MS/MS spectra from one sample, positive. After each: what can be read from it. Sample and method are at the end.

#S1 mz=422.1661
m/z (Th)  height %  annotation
60.0452  23  C2H6NO+
70.0657  4
71.0134  4
71.0498  8  C4H7O+
75.0447  6  C3H7O2+
81.0340  3
83.0497  4
84.0450  21  C4H6NO+
85.0289  9  C4H5O2+
96.0448  15  C5H6NO+
97.0289  9  C5H5O2+
98.0605  19  C5H8NO+
99.0445  25  C5H7O2+
101.0600  5  C5H9O2+
108.0445  5  C6H6NO+
109.0288  3
111.0445  12  C6H7O2+
113.0236  4
116.0708  3
117.0549  5  C5H9O3+
126.0552  75  C6H8NO2+
127.0392  84  C6H7O3+
138.0551  100  C7H8NO2+
141.0551  6  C7H9O3+
144.0657  64  C6H10NO3+
155.0340  25  C7H7O4+
157.0495  5  C7H9O4+
159.0654  14  C7H11O4+
168.0657  30  C8H10NO3+
169.0497  10  C8H9O4+
186.0762  70  C8H12NO4+
187.0603  62  C8H11O5+
201.0753  5
204.0869  36  C8H14NO5+
404.1424  7
405.1300  4
Assignment: Ion formula C17H28NO11+; adduct and structure open. Class: Organooxygen compounds. Estimated probability 1.00. RT = 143 s

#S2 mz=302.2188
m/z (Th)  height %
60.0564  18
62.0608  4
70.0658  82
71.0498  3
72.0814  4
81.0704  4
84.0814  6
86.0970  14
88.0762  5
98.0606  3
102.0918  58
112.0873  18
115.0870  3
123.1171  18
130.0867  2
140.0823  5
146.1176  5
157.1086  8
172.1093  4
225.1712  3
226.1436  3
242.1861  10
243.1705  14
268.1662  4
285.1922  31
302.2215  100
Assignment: No annotation. RT = 144 s

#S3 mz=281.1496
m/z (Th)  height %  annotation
56.9655  1
70.0658  2  C4H8N+
84.0813  2  C5H10N+
86.0970  2  C5H12N+
109.0651  2  C7H9O+
124.0758  2  C7H10NO+
141.0546  1  C7H9O3+
147.0803  2  C10H11O+
162.0549  1  C9H8NO2+
175.0747  2
179.1185  3  C10H15N2O+
189.0892  1
192.1022  2  C11H14NO2+ loss of C3H7NO2
193.1338  10  C11H17N2O+ loss of C3H4O3
202.0730  4
206.9418  1
207.1130  5  C11H15N2O2+ loss of C3H6O2
217.1364  2
218.0806  1
218.1173  1  C13H16NO2+ loss of CH5NO2
219.1492  5  C13H19N2O+ loss of CH2O3
221.0926  2  C11H13N2O3+ loss of C3H8O
221.1302  1
235.1077  2  C12H15N2O3+ loss of C2H6O
235.1439  3  C13H19N2O2+ loss of CH2O2
236.0910  2
237.1232  6  C12H17N2O3+ loss of C2H4O
245.1292  10  C14H17N2O2+ loss of 2 H2O
248.9521  4
249.0882  3
249.1236  2  C13H17N2O3+ loss of CH4O
263.1025  6
263.1388  21  C14H19N2O3+ loss of H2O
264.0858  1
264.1225  2
281.1497  100  C14H21N2O4+ (precursor)
Assignment: Ion formula C14H21N2O4+; adduct and structure open. Estimated probability 0.97. RT = 145 s

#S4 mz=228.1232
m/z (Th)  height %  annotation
70.0658  5  C4H8N+
80.0500  15  C5H6N+
81.0704  5  C6H9+
88.0398  16  C3H6NO2+
93.0704  3
95.0860  12  C7H11+
102.0554  4
108.0809  4
109.0650  3
110.0604  3
122.0967  43  C8H12N+
123.0807  7  C8H11O+
126.0552  17  C6H8NO2+
128.0709  3
136.0757  5  C8H10NO+ loss of C3H8O3
140.0705  4
150.0914  17  C9H12NO+ loss of C2H6O3
154.0500  4  C7H8NO3+ loss of C4H10O
154.0863  8  C8H12NO2+ loss of C3H6O2
164.0697  3
168.0655  6  C8H10NO3+ loss of C3H8O
168.1020  100  C9H14NO2+ loss of C2H4O2
170.1174  3
178.0866  4
182.1175  10  C10H16NO2+ loss of CH2O2
186.0769  3
186.1125  4
196.0611  4
196.0959  6
210.1121  12  C11H16NO3+ loss of H2O
210.1472  7
228.1231  85  C11H18NO4+ (precursor)
Assignment: Ion C11H18NO4+, likely [M+H]+ of C11H17NO4; structure open. Estimated probability 0.70. RT = 146 s

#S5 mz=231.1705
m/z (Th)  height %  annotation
55.0550  5  C4H7+
72.0814  100  C4H10N+
84.0813  3  C5H10N+
86.0969  84  C5H12N+
132.1021  7  C6H14NO2+ loss of C5H9NO
185.1651  4  C10H21N2O+ loss of CH2O2
214.1801  5
231.1711  9  C11H23N2O3+ (precursor)
Assignment: C11H22N2O3, seen as [M+H]+. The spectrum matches ValylIsoleucine, O=C(O)C(NC(=O)C(N)C(C)C)C(C)CC (MSI level 2). No standard was run, so an isomer is possible. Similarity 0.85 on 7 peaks. RT = 146 s

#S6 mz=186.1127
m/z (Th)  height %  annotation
55.0550  6  C4H7+
60.0451  18  C2H6NO+
69.0341  7  C4H5O+
69.0705  8  C5H9+
70.0658  13  C4H8N+
83.0497  7  C5H7O+
84.0449  12  C4H6NO+
84.0813  6  C5H10N+
85.0290  9  C4H5O2+
85.0653  16  C5H9O+
86.0970  8  C5H12N+
93.0704  7  C7H9+ loss of C2H7NO3
98.0604  30  C5H8NO+ loss of C4H8O2
99.0445  7  C5H7O2+ loss of C4H9NO
110.0603  6  C6H8NO+ loss of C3H8O2
111.0807  65  C7H11O+ loss of C2H5NO2
112.0397  6  C5H6NO2+ loss of C4H10O
112.0759  9  C6H10NO+ loss of C3H6O2
113.0600  12  C6H9O2+ loss of C3H7NO
126.0551  88  C6H8NO2+ loss of C3H8O
126.0915  18  C7H12NO+ loss of C2H4O2
127.0393  12  C6H7O3+ loss of C3H9N
133.9887  6
137.0597  20  C8H9O2+ loss of CH7NO
138.0549  26  C7H8NO2+ loss of C2H8O
140.0704  8  C7H10NO2+ loss of C2H6O
144.0656  33  C6H10NO3+ loss of C3H6
154.0498  17
154.0860  8  C8H12NO2+ loss of CH4O
155.0704  18  C8H11O3+ loss of CH5N
168.0211  81
168.0655  15
168.1019  90  C9H14NO2+ loss of H2O
168.1382  17
173.0015  8
186.1117  100  C9H16NO3+ (precursor)
Assignment: Ion formula C9H16NO3+; adduct and structure open. Estimated probability 0.99. RT = 147 s

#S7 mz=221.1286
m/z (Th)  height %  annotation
89.0616  3
133.1015  1
146.0837  3
147.0815  1
161.0605  2  C10H9O2+ loss of C2H8N2
161.0959  1  C11H13O+ loss of CH4N2O
163.0875  1
164.0945  1
175.0734  1
175.1234  13  C11H15N2+ loss of CH2O2
188.0952  1
193.1348  2  C11H17N2O+ loss of CO
203.1181  37  C12H15N2O+ loss of H2O
221.1285  100  C12H17N2O2+ (precursor)
Assignment: Ion C12H17N2O2+, likely [M+H]+ of C12H16N2O2; structure open. Estimated probability 0.75. RT = 152 s

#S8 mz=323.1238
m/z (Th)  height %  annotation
70.0659  5  C4H8N+
75.0448  5  C3H7O2+
86.0968  5  C5H12N+
87.0446  3  C4H7O2+
101.0599  3  C5H9O2+
124.0761  4  C7H10NO+
145.0499  7  C6H9O4+
163.0279  5
207.0540  15  C10H9NO4+•
216.1022  4  C13H14NO2+
232.0981  4  C13H14NO3+ loss of C2H5NO3
233.0692  11  C12H11NO4+•
233.1304  4
234.1120  3
245.0913  5
246.0766  5  C13H12NO4+ loss of C2H7NO2
251.0803  21  C12H13NO5+•
259.1055  4
260.0917  4  C14H14NO4+ loss of CH5NO2
261.1228  5
263.1028  7  C13H15N2O4+ loss of C2H4O2
273.0866  7
274.0717  5  C14H12NO5+ loss of CH7NO
277.0948  62  C14H15NO5+•
277.1170  7
278.1025  6  C14H16NO5+ loss of CH3NO
279.1338  5  C14H19N2O4+ loss of CO2
287.0995  4
291.0979  11  C14H15N2O5+ loss of CH4O
291.1344  4
292.0815  6  C14H14NO6+ loss of CH5N
305.1127  30
305.1495  12
306.0977  6  C15H16NO6+ loss of NH3
309.1084  10  C14H17N2O6+ loss of CH2
323.1238  100  C15H19N2O6+ (precursor)
Assignment: Ion formula C15H19N2O6+; adduct and structure open. Estimated probability 0.95. RT = 152 s

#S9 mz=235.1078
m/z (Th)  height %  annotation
70.0658  3
72.0814  3
81.0704  3
103.0393  3
119.0857  4  C9H11+
124.0759  3
130.0653  13  C9H8N+
132.0446  5  C8H6NO+
133.0652  3
133.1011  3
147.0804  6  C10H11O+ loss of C2H4N2O2
157.0761  20  C10H9N2+ loss of C2H6O3
158.0601  24  C10H8NO+ loss of C2H7NO2
161.0597  3
161.0960  4  C11H13O+ loss of CH2N2O2
175.0869  67  C10H11N2O+ loss of C2H4O2
175.1116  3
176.1071  3
185.0713  4  C11H9N2O+ loss of CH6O2
189.0903  4
189.1047  6
190.0858  3
203.0817  29  C11H11N2O2+ loss of CH4O
217.0733  3
217.0973  90  C12H13N2O2+ loss of H2O
217.1334  4
218.0815  6  C12H12NO3+ loss of NH3
235.1080  100  C12H15N2O3+ (precursor)
Assignment: Ion formula C12H15N2O3+; adduct and structure open. Estimated probability 1.00. RT = 153 s

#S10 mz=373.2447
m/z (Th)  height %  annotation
69.0342  11  C4H5O+
70.0658  27  C4H8N+
72.0815  17  C4H10N+
83.0497  10  C5H7O+
84.0448  11  C4H6NO+
84.0815  16  C5H10N+
85.0289  8  C4H5O2+
86.0607  9  C4H8NO+
86.0969  40  C5H12N+
96.0451  7  C5H6NO+
98.0605  11  C5H8NO+
99.0445  8  C5H7O2+
101.0602  30  C5H9O2+
102.0553  10  C4H8NO2+
110.0606  8  C6H8NO+
111.0446  11  C6H7O2+
116.0711  10  C5H10NO2+
118.0866  14  C5H12NO2+
126.0551  10  C6H8NO2+
128.0709  7  C6H10NO2+
129.1023  7  C6H13N2O+
130.0865  28  C6H12NO2+
142.0869  7  C7H12NO2+
152.0712  7  C8H10NO2+
153.1028  6  C8H13N2O+
154.0863  84  C8H12NO2+
170.0814  8  C8H12NO3+
180.0654  7  C9H10NO3+
186.1127  100  C9H16NO3+
187.1088  7  C8H15N2O3+
203.1395  36  C9H19N2O3+
271.1652  40  C13H23N2O4+
285.1449  21  C13H21N2O5+ loss of C4H12N2
288.1917  33  C13H26N3O4+ loss of C4H7NO
356.2181  9  C17H30N3O5+ loss of NH3
373.2478  30  C17H33N4O5+ (precursor)
Assignment: Ion C17H33N4O5+, likely [M+H]+ of C17H32N4O5; structure open. Estimated probability 0.80. RT = 153 s

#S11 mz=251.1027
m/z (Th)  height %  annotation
70.0658  11  C4H8N+
72.0815  4  C4H10N+
84.0814  7  C5H10N+
86.0970  18
88.0398  26  C3H6NO2+
93.0703  4
95.0495  4  C6H7O+
107.0857  4  C8H11+
133.1012  4
135.0806  5  C9H11O+
136.0760  3
144.1019  3
145.1008  3
146.0602  100  C9H8NO+
149.0598  3
161.1287  3
163.0752  6  C10H11O2+ loss of C2H4N2O2
166.0862  3
177.0899  9
178.0871  4
178.1230  3
189.1386  3
191.0673  4
191.0857  3
205.0862  4
206.0816  4  C11H12NO3+ loss of CH3NO
206.1174  6
207.1166  3
215.0840  4
219.0789  7
219.1140  5
223.1102  5
233.0916  12
233.1310  15
234.1122  8
251.1030  54  C12H15N2O4+ (precursor)
Assignment: Ion C12H15N2O4+; neutral C12H14N2O4, RDBE 7; structure open. RT = 154 s

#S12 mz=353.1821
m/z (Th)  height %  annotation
152.0815  1
167.0816  6  C8H11N2O2+
184.1082  8  C8H14N3O2+
194.0929  1
195.0769  2  C9H11N2O3+
196.1087  1
212.1030  9  C9H14N3O3+
222.0883  1
240.0984  2  C10H14N3O4+
278.1501  1
290.1503  2  C15H20N3O3+ loss of CH5NO2
296.1602  2
307.1766  12  C15H23N4O3+ loss of CH2O2
308.1601  4
325.1871  36  C15H25N4O4+ loss of CO
335.1228  1
335.1708  6
353.1813  100  C16H25N4O5+ (precursor)
Assignment: Ion formula C16H25N4O5+; adduct and structure open. Estimated probability 1.00. RT = 154 s

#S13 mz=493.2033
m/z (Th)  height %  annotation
84.0449  4  C4H6NO+
98.0605  4  C5H8NO+
126.0552  27  C6H8NO2+
138.0551  100  C7H8NO2+
144.0656  20  C6H10NO3+
168.0656  41  C8H10NO3+
186.0762  37  C8H12NO4+
204.0868  57  C8H14NO5+
290.1233  3
Assignment: Ion C20H33N2O12+, likely [M+H]+ of C20H32N2O12; structure open. Class: Organooxygen compounds. Estimated probability 0.93. RT = 154 s

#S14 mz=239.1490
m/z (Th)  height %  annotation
89.0602  100  C4H9O2+
107.0706  3
133.0861  32  C6H13O3+
179.0710  3
207.0741  4
221.1314  4
Assignment: Ion formula C10H23O6+; adduct and structure open. Possibly formed in the source. Estimated probability 1.00. RT = 155 s

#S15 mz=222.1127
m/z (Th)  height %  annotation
147.0679  10
161.0835  7
176.1071  67  C11H14NO+ loss of CH2O2
204.1020  100  C12H14NO2+ loss of H2O
222.1125  82  C12H16NO3+ (precursor)
Assignment: Ion C12H16NO3+, likely [M+H]+ of C12H15NO3; structure open. Estimated probability 0.92. RT = 156 s

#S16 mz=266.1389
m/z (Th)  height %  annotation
56.9655  2
60.0451  4  C2H6NO+
70.0658  2  C4H8N+
72.0814  3  C4H10N+
74.0606  3  C3H8NO+
82.0657  4  C5H8N+
83.0497  3  C5H7O+
84.0449  4  C4H6NO+
84.0813  2  C5H10N+
86.0970  3  C5H12N+
96.0448  3  C5H6NO+
98.0605  4  C5H8NO+
111.0443  19  C6H7O2+
124.0759  16  C7H10NO+
126.0551  6  C6H8NO2+
138.0551  17  C7H8NO2+
144.0659  3  C6H10NO3+
158.0126  4
168.0656  3  C8H10NO3+ loss of C6H10O
176.0231  4
179.0221  2
188.0704  3  C11H10NO2+ loss of C3H10O2
192.1020  3  C11H14NO2+ loss of C3H6O2
192.1377  2
206.0805  3
206.1179  3  C12H16NO2+ loss of C2H4O2
215.0627  15
220.0974  2  C12H14NO3+ loss of C2H6O
234.0749  2
234.0969  5
234.1134  3  C13H16NO3+ loss of CH4O
242.0332  2
248.0903  5
248.1277  5
248.1666  3
266.1381  100  C14H20NO4+ (precursor)
Assignment: Ion formula C14H20NO4+; adduct and structure open. Estimated probability 0.97. RT = 157 s

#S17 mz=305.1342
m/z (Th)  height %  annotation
56.0503  6  C3H6N+
60.0452  14  C2H6NO+
70.0294  10  C3H4NO+
70.0659  11  C4H8N+
84.0449  54  C4H6NO+
86.0968  6  C5H12N+
98.0605  62  C5H8NO+
102.0554  100  C4H8NO2+
113.0240  6  C5H5O3+
116.0709  69  C5H10NO2+
130.0863  12  C6H12NO2+
136.0394  17  C7H6NO2+
144.0657  53  C6H10NO3+
158.0813  13  C7H12NO3+
159.0650  14  C7H11O4+
162.0764  30  C6H12NO4+
164.0341  12  C8H6NO3+
168.0658  7  C8H10NO3+
171.0768  13  C7H11N2O3+
176.0919  97  C7H14NO4+
181.0610  43
195.0771  7  C9H11N2O3+
196.0606  18  C9H10NO4+
199.0716  37  C8H11N2O4+
213.0872  30  C9H13N2O4+ loss of C3H8O3
224.1029  9
227.1026  28  C10H15N2O4+ loss of C2H6O3
231.0964  17
241.0828  12  C10H13N2O5+ loss of C2H8O2
245.1124  27
255.0971  13
256.0812  18
259.1046  6
259.1463  9
273.1063  23
287.1243  61  C12H19N2O6+ loss of H2O
Assignment: Ion C12H21N2O7+, likely [M+H]+ of C12H20N2O7; structure open. Estimated probability 0.99. RT = 157 s

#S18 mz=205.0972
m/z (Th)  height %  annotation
118.0653  5  C8H8N+ loss of C3H5NO2
132.0809  5  C9H10N+ loss of C2H3NO2
139.0588  3
144.0809  12  C10H10N+ loss of CH3NO2
146.0601  68  C9H8NO+ loss of C2H5NO
159.0919  7  C10H11N2+ loss of CH2O2
170.0601  4  C11H8NO+ loss of H2O + NH3
188.0707  100  C11H10NO2+ loss of NH3
205.0990  12  C11H13N2O2+ (precursor)
Assignment: [M+H]+, C11H12N2O2, NC(Cc1c[nH]c2ccccc12)C(=O)O, Tryptophan [level 2] The spectrum does not separate it from O=C(O)CNCc1c[nH]c2ccccc12. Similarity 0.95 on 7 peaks. RT = 158 s

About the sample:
Source given for the study: dissolved organic matter
Mass spectrometer: Q Exactive Plus
Preparation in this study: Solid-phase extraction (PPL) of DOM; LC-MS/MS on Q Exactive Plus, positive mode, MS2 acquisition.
Material: dissolved organic matter, PPL extract
Study: NIOZ data for DOM interlaboratory study
